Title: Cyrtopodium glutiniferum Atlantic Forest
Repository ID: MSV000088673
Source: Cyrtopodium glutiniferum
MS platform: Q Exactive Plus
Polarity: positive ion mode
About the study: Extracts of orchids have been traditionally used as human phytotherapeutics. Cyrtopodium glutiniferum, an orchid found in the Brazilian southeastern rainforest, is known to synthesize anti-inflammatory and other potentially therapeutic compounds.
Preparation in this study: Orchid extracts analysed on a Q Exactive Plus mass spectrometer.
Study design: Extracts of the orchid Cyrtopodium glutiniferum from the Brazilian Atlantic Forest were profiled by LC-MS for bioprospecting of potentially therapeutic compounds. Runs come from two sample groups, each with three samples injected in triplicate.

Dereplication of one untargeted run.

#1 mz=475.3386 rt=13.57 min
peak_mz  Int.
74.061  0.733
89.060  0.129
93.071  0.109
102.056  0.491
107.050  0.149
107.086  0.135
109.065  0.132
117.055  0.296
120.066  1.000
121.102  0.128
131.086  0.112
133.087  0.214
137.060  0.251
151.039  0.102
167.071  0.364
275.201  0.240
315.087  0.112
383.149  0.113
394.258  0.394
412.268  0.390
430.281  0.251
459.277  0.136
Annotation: Ion C24H47N2O7+, likely [M+NH4]+ of C24H43NO7; structure open.
Fragment ions: 74.061 C3H8NO+; 93.071 C7H9+; 102.056 C4H8NO2+; 107.050 C7H7O+; 107.086 C8H11+; 109.065 C7H9O+; 117.055 C5H9O3+; 120.066 C4H10NO3+; 121.102 C9H13+; 131.086 C10H11+; 137.060 C8H9O2+; 151.039 C8H7O3+; 167.071 C9H11O3+; 430.281 C22H40NO7+ loss of C2H7N

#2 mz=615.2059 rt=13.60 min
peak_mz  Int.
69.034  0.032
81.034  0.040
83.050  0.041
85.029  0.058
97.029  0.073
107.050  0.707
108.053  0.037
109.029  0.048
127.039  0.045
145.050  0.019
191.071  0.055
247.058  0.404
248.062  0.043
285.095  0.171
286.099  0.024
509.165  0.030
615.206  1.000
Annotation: Ion C29H36NaO13+, likely [M+Na]+ of C29H36O13; structure open.
Fragment ions: 69.034 C4H5O+; 81.034 C5H5O+; 83.050 C5H7O+; 85.029 C4H5O2+; 97.029 C5H5O2+; 107.050 C7H7O+; 109.029 C6H5O2+; 127.039 C6H7O3+; 191.071 C11H11O3+; 247.058 C11H12NaO5+; 285.095 C11H18NaO7+; 509.165 C22H30NaO12+ loss of C7H6O; 615.206 precursor

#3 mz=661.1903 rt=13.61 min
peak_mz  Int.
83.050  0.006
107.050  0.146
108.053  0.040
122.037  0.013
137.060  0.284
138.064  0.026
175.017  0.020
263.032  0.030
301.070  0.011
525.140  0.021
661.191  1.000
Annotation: No annotation.

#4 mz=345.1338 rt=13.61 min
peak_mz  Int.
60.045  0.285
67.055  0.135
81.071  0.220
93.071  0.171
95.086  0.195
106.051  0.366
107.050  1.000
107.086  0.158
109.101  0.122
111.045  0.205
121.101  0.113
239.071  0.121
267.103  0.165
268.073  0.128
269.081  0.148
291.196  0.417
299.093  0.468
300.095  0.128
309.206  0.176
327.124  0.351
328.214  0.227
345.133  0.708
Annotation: Composition C19H21O6+; not identified further.
Fragment ions: 67.055 C5H7+; 81.071 C6H9+; 93.071 C7H9+; 95.086 C7H11+; 107.050 C7H7O+; 107.086 C8H11+; 109.101 C8H13+; 111.045 C6H7O2+; 121.101 C9H13+; 239.071 C15H11O3+ loss of C4H10O3; 267.103 C17H15O3+ loss of C2H6O3; 299.093 C17H15O5+ loss of C2H6O; 327.124 C19H19O5+ loss of H2O; 345.133 precursor

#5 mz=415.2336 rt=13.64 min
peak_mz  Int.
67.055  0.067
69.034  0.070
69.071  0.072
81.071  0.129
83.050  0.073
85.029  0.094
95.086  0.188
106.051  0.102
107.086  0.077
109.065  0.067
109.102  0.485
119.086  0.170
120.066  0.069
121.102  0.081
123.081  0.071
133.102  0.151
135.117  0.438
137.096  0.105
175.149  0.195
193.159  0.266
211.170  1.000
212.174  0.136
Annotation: Ion C21H35O8+, likely [M+H]+ of C21H34O8; structure open. Likely class: Fatty Acyls.
Fragment ions: 67.055 C5H7+; 69.034 C4H5O+; 69.071 C5H9+; 81.071 C6H9+; 83.050 C5H7O+; 85.029 C4H5O2+; 95.086 C7H11+; 107.086 C8H11+; 109.065 C7H9O+; 109.102 C8H13+; 119.086 C9H11+; 121.102 C9H13+; 123.081 C8H11O+; 133.102 C10H13+; 135.117 C10H15+; 137.096 C9H13O+; 175.149 C13H19+; 193.159 C13H21O+; 211.170 C13H23O2+

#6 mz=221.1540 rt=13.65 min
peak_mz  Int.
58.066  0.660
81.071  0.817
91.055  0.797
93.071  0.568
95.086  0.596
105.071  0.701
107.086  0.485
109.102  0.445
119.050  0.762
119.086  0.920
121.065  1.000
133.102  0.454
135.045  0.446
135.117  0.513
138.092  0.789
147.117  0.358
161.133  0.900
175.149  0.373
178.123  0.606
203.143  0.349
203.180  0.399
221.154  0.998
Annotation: Composition C14H21O2+; not identified further.
Fragment ions: 81.071 C6H9+ loss of C8H12O2; 91.055 C7H7+ loss of C7H14O2; 93.071 C7H9+ loss of C7H12O2; 95.086 C7H11+ loss of C7H10O2; 105.071 C8H9+ loss of C6H12O2; 107.086 C8H11+ loss of C6H10O2; 109.102 C8H13+ loss of C6H8O2; 119.050 C8H7O+ loss of C6H14O; 119.086 C9H11+ loss of C5H10O2; 121.065 C8H9O+ loss of C6H12O; 133.102 C10H13+ loss of C4H8O2; 135.045 C8H7O2+ loss of C6H14; 135.117 C10H15+ loss of C4H6O2; 147.117 C11H15+ loss of C3H6O2; 161.133 C12H17+ loss of C2H4O2; 175.149 C13H19+ loss of CH2O2; 203.143 C14H19O+ loss of H2O; 221.154 precursor

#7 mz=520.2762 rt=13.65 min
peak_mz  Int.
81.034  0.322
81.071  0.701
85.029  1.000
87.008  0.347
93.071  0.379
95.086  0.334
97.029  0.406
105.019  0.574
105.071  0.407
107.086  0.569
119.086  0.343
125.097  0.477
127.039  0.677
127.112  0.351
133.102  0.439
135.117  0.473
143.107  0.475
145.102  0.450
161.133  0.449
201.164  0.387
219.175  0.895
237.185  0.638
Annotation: Ion C24H42NO11+, likely [M+NH4]+ of C24H38O11; structure open.
Fragment ions: 81.034 C5H5O+; 81.071 C6H9+; 85.029 C4H5O2+; 87.008 C3H3O3+; 93.071 C7H9+; 95.086 C7H11+; 97.029 C5H5O2+; 105.019 C3H5O4+; 105.071 C8H9+; 107.086 C8H11+; 119.086 C9H11+; 125.097 C8H13O+; 127.039 C6H7O3+; 127.112 C8H15O+; 133.102 C10H13+; 135.117 C10H15+; 143.107 C8H15O2+; 145.102 C11H13+; 161.133 C12H17+; 201.164 C15H21+; 219.175 C15H23O+; 237.185 C15H25O2+

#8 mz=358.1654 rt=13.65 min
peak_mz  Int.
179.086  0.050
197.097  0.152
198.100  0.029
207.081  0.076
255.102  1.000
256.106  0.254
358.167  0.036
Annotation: Tentative composition C20H24NO5+.
Fragment ions: 179.086 C14H11+ loss of C6H13NO5; 197.097 C14H13O+ loss of C6H11NO4; 255.102 C16H15O3+ loss of C4H9NO2; 358.167 precursor

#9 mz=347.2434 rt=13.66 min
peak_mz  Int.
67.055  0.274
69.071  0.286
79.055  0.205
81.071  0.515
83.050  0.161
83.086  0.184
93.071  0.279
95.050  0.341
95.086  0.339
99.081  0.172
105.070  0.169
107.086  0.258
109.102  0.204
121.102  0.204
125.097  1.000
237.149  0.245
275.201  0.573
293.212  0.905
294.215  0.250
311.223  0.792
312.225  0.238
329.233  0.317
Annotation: Ion C18H35O6+, likely [M+H]+ of C18H34O6; structure open.
Fragment ions: 67.055 C5H7+; 69.071 C5H9+; 79.055 C6H7+; 81.071 C6H9+; 83.050 C5H7O+; 83.086 C6H11+; 93.071 C7H9+; 95.050 C6H7O+; 95.086 C7H11+; 99.081 C6H11O+; 105.070 C8H9+; 107.086 C8H11+; 109.102 C8H13+; 121.102 C9H13+; 125.097 C8H13O+; 275.201 C18H27O2+ loss of H8O4; 293.212 C18H29O3+ loss of 3 H2O; 311.223 C18H31O4+ loss of 2 H2O; 329.233 C18H33O5+ loss of H2O

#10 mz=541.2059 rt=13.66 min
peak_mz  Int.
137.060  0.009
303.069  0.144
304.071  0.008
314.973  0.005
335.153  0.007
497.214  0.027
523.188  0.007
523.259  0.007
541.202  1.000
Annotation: Unknown.

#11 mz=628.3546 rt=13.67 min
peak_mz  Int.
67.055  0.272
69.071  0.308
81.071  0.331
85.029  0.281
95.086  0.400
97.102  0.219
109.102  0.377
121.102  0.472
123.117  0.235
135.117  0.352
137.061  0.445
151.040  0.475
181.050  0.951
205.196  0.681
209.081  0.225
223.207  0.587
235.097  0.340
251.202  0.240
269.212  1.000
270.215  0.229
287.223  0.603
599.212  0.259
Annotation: Ion C28H54NO14+, likely [M+NH4]+ of C28H50O14; structure open.
Ranked candidates for C28H50O14 [M+NH4]+: O=C(CCCCCCCCCCCCCCC(=O)OC1OC(CO)C(O)C(O)C1O)OC1OC(CO)C(O)C(O)C1O (in silico), p=9%; O=C(O)CCCCCCCCCCCCCCC(=O)OC1OC(CO)C(O)C(O)C1OC1OC(CO)C(O)C(O)C1O (in silico), p=3%; none of these, p=88%
Fragment ions: 67.055 C5H7+; 69.071 C5H9+; 81.071 C6H9+; 85.029 C4H5O2+; 95.086 C7H11+; 97.102 C7H13+; 109.102 C8H13+; 121.102 C9H13+; 123.117 C9H15+; 135.117 C10H15+; 137.061 C8H9O2+; 151.040 C8H7O3+; 181.050 C9H9O4+; 205.196 C15H25+; 209.081 C11H13O4+; 223.207 C15H27O+; 235.097 C13H15O4+; 251.202 C16H27O2+; 269.212 C16H29O3+; 287.223 C16H31O4+

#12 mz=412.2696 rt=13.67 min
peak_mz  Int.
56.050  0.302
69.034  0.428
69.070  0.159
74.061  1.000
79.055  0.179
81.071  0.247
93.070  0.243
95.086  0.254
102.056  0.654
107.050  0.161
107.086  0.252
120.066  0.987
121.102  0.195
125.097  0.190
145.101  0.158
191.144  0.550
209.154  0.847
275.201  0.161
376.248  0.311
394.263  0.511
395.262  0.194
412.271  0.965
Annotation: Ion C22H38NO6+, likely [M+H]+ of C22H37NO6; structure open. Likely class: Carboxylic acids and derivatives.
Fragment ions: 56.050 C3H6N+; 69.034 C4H5O+; 69.070 C5H9+; 74.061 C3H8NO+; 79.055 C6H7+; 81.071 C6H9+; 93.070 C7H9+; 95.086 C7H11+; 102.056 C4H8NO2+; 107.050 C7H7O+; 107.086 C8H11+; 120.066 C4H10NO3+; 121.102 C9H13+; 125.097 C8H13O+; 145.101 C11H13+; 191.144 C13H19O+; 209.154 C13H21O2+; 412.271 precursor

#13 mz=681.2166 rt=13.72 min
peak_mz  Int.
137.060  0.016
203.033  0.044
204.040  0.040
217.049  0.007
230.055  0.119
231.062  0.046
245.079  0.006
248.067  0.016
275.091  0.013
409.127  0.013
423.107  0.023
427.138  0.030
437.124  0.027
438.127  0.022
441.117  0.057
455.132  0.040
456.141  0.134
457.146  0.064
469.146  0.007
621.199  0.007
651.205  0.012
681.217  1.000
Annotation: Ion C33H38NaO14+, likely [M+Na]+ of C33H38O14; structure open. Likely class: Furanoid lignans.
Fragment ions: 137.060 C8H9O2+; 203.033 C9H8NaO4+; 204.040 C9H9NaO4+•; 217.049 C10H10NaO4+; 230.055 C11H11NaO4+•; 248.067 C11H13NaO5+•; 275.091 C13H16NaO5+; 409.127 C21H22NaO7+; 423.107 C21H20NaO8+; 427.138 C21H24NaO8+; 437.124 C22H22NaO8+; 441.117 C21H22NaO9+; 456.141 C22H25NaO9+•; 681.217 precursor

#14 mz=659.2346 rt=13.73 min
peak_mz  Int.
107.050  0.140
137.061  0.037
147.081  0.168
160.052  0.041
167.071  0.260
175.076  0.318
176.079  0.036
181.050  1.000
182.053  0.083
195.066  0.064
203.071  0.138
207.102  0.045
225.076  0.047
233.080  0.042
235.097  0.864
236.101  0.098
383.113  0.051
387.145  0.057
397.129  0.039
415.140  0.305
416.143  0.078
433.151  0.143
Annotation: Ion C33H39O14+, likely [M+H]+ of C33H38O14; structure open.
Fragment ions: 107.050 C7H7O+; 147.081 C10H11O+; 167.071 C9H11O3+; 175.076 C11H11O2+; 181.050 C9H9O4+; 195.066 C10H11O4+; 203.071 C12H11O3+; 207.102 C12H15O3+; 225.076 C11H13O5+; 235.097 C13H15O4+; 383.113 C21H19O7+; 387.145 C21H23O7+; 415.140 C22H23O8+; 433.151 C22H25O9+

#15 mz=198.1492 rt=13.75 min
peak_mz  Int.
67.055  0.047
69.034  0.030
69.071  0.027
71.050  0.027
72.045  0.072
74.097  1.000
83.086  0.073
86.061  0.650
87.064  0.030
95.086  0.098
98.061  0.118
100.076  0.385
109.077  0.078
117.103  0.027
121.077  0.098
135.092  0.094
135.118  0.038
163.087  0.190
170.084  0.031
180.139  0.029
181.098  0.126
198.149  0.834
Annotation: Composition C11H20NO2+; not identified further.
Fragment ions: 67.055 C5H7+ loss of C6H13NO2; 72.045 C3H6NO+ loss of C8H14O; 74.097 C4H12N+ loss of C7H8O2; 83.086 C6H11+ loss of C5H9NO2; 86.061 C4H8NO+ loss of C7H12O; 95.086 C7H11+ loss of C4H9NO2; 98.061 C5H8NO+ loss of C6H12O; 100.076 C5H10NO+ loss of C6H10O; 198.149 precursor

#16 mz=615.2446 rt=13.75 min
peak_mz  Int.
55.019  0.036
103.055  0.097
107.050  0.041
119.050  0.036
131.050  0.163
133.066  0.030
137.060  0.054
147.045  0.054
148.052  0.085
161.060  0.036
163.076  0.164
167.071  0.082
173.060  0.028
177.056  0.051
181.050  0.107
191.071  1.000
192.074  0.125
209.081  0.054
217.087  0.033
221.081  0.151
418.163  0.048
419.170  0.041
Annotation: Ion C32H39O12+, likely [M+H]+ of C32H38O12; structure open. Likely class: Furanoid lignans.
Ranked candidates for C32H38O12 [M+H]+: buddlenol C, COc1cc(C(O)C(CO)Oc2c(OC)cc(C3OCC4C(c5cc(OC)c(O)c(OC)c5)OCC34)cc2OC)ccc1O, p=18%; none of these, p=82%
Fragment ions: 103.055 C8H7+; 107.050 C7H7O+; 131.050 C9H7O+; 137.060 C8H9O2+; 147.045 C9H7O2+; 163.076 C10H11O2+; 167.071 C9H11O3+; 177.056 C10H9O3+; 181.050 C9H9O4+; 191.071 C11H11O3+; 209.081 C11H13O4+; 221.081 C12H13O4+

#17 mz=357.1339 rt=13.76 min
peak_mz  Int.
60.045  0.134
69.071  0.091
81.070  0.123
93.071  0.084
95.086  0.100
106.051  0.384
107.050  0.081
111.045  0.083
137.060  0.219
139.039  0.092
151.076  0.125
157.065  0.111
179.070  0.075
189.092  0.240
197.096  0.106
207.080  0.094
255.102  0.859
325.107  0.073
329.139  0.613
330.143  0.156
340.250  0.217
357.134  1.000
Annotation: Composition C20H21O6+; not identified further.
Ranked candidates: Conidendrin, COc1cc(C2c3cc(O)c(OC)cc3CC3C(=O)OCC32)ccc1O as [M+H]+, p=19%; Pluviatilol, COc1cc(C2OCC3C(c4ccc5c(c4)OCO5)OCC23)ccc1O as [M+H]+, p=4%; Nortrachelogenin, COc1cc(CC2COC(=O)C2(O)Cc2ccc(O)c(OC)c2)ccc1O as [M+H-H2O]+, p=3%; none of these, p=74%
Fragment ions: 69.071 C5H9+; 81.070 C6H9+; 93.071 C7H9+; 95.086 C7H11+; 107.050 C7H7O+; 111.045 C6H7O2+; 137.060 C8H9O2+; 139.039 C7H7O3+; 151.076 C9H11O2+; 157.065 C11H9O+; 179.070 C10H11O3+ loss of C10H10O3; 189.092 C12H13O2+ loss of C8H8O4; 197.096 C14H13O+ loss of C6H8O5; 255.102 C16H15O3+ loss of C4H6O3; 329.139 C19H21O5+ loss of CO; 357.134 precursor

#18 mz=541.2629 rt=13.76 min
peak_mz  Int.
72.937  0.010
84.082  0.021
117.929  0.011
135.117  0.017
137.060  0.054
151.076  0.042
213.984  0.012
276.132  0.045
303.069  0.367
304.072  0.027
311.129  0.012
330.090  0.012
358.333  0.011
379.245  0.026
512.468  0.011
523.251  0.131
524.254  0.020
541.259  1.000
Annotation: Unassigned.

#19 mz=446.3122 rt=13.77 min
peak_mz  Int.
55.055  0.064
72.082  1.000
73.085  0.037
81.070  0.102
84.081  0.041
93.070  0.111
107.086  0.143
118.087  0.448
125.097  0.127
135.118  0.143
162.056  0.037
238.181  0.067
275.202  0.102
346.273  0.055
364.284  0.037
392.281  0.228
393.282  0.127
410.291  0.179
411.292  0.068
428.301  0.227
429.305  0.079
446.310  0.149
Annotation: Ion C23H44NO7+, likely [M+H]+ of C23H43NO7; structure open.
Fragment ions: 55.055 C4H7+; 72.082 C4H10N+; 81.070 C6H9+; 84.081 C5H10N+; 93.070 C7H9+; 107.086 C8H11+; 118.087 C5H12NO2+; 125.097 C8H13O+; 135.118 C10H15+; 238.181 C14H24NO2+; 392.281 C23H38NO4+ loss of 3 H2O; 446.310 precursor

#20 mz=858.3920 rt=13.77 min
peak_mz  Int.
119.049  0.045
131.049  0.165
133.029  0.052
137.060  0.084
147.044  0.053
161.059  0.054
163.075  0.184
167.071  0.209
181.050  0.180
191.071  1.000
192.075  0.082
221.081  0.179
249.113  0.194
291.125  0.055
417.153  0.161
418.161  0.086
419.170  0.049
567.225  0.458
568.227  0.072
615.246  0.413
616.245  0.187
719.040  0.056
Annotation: Unassigned.
